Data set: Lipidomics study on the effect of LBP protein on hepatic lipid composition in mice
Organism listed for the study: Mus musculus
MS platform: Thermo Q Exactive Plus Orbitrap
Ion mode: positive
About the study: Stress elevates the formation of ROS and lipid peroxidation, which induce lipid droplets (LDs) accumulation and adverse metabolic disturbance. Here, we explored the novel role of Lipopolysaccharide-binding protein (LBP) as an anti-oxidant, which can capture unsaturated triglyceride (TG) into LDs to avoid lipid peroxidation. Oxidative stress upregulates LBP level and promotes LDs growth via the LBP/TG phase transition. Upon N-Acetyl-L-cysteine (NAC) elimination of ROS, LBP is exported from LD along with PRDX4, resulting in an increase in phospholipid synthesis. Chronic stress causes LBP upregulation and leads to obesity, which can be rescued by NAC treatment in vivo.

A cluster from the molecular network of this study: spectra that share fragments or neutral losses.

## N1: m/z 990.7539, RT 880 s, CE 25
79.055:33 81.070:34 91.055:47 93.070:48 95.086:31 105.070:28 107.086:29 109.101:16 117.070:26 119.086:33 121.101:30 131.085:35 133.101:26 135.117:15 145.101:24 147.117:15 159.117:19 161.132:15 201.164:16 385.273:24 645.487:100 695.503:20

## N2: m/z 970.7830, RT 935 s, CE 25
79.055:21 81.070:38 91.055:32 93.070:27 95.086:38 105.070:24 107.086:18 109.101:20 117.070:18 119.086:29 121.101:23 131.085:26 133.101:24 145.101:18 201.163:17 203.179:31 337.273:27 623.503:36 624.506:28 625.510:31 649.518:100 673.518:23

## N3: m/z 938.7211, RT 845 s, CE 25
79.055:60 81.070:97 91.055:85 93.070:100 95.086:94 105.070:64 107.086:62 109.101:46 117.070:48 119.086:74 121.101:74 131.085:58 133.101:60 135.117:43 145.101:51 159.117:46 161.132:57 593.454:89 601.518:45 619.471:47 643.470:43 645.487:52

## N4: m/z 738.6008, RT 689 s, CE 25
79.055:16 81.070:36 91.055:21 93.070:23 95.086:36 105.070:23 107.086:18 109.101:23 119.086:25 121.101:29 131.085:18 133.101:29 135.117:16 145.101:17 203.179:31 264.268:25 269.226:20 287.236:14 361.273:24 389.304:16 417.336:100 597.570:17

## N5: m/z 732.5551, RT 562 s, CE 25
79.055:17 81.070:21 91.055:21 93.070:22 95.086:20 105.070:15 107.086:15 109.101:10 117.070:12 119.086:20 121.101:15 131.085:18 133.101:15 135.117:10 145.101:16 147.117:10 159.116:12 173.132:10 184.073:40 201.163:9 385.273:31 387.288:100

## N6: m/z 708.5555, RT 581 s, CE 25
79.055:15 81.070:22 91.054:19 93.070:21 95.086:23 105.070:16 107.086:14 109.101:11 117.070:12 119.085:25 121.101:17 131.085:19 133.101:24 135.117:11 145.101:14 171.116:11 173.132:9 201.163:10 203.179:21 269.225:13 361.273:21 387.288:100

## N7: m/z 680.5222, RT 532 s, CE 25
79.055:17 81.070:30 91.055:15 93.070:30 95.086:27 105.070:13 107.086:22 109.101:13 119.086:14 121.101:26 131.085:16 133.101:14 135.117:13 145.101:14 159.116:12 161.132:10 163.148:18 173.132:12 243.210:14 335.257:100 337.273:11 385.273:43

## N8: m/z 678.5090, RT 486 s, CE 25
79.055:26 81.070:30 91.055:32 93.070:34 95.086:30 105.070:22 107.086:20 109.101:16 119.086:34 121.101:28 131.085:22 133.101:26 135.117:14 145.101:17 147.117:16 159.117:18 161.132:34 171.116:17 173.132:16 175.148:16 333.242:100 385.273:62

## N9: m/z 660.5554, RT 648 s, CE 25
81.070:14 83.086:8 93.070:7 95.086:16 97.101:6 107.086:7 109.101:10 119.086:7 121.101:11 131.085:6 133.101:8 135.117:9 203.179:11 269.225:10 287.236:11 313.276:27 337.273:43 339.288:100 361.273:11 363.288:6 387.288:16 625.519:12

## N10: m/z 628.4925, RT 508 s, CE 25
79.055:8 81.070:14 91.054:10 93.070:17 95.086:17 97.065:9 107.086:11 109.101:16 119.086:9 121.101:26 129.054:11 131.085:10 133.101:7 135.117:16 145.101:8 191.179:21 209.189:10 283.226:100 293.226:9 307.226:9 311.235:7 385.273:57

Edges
N7 to N1: +310.232, +C22H30O
N10 to N7: +52.030, +C4H4
N7 to N3: +258.199, +C18H26O
N8 to N1: +312.245, +C22H32O
N8 to N5: +54.046, +C4H6
N6 to N5: +24.000, +C2
N6 to N2: +262.228, +C18H30O
N6 to N4: +30.045, +C2H6
N9 to N2: +310.228, +C22H30O

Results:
N7: Assigned ions: 385.273 C25H37O3+, 93.070 C7H9+, 81.070 C6H9+. diacylglycerol; DG 18:3_22:6; C43H66O5; [M+NH4]+.
N1: C65H100NO6+; most likely C65H96O6 as [M+NH4]+. No structure assigned. Class: Glycerolipids.
N10: Level 3: DG 14:1_22:6 | C39H62O5 | [M+NH4]+.
N3: Assigned ions: 95.086 C7H11+, 93.070 C7H9+, 91.055 C7H7+, 81.070 C6H9+. Level 3: TG 58:13 | C61H92O6 | [M+NH4]+.
N8: Level 3: DG 18:4_22:6 | C43H64O5 | [M+NH4]+.
N5: Main product ions: 385.273 C25H37O3+, 93.070 C7H9+, 91.055 C7H7+. Lipid: DG 22:5_22:6 (C47H70O5, [M+NH4]+).
N6: Lipid: DG 20:4_22:5 (C45H70O5, [M+NH4]+).
N2: Fragment formulas: 649.518 C43H69O4+, 81.070 C6H9+. Composition C63H104NO6+; not identified further. Class: Glycerolipids. (p = 1.00)
N4: Peaks explained: 417.336 C27H45O3+, 203.179 C15H23+, 133.101 C10H13+, 121.101 C9H13+, 95.086 C7H11+, 81.070 C6H9+. Lipid: DG 44:8 (C47H76O5, [M+NH4]+).
N9: Fragment formulas: 625.519 C41H69O4+, 313.276 C19H37O3+, 95.086 C7H11+, 81.070 C6H9+. Lipid: DG 38:5 (C41H70O5, [M+NH4]+).
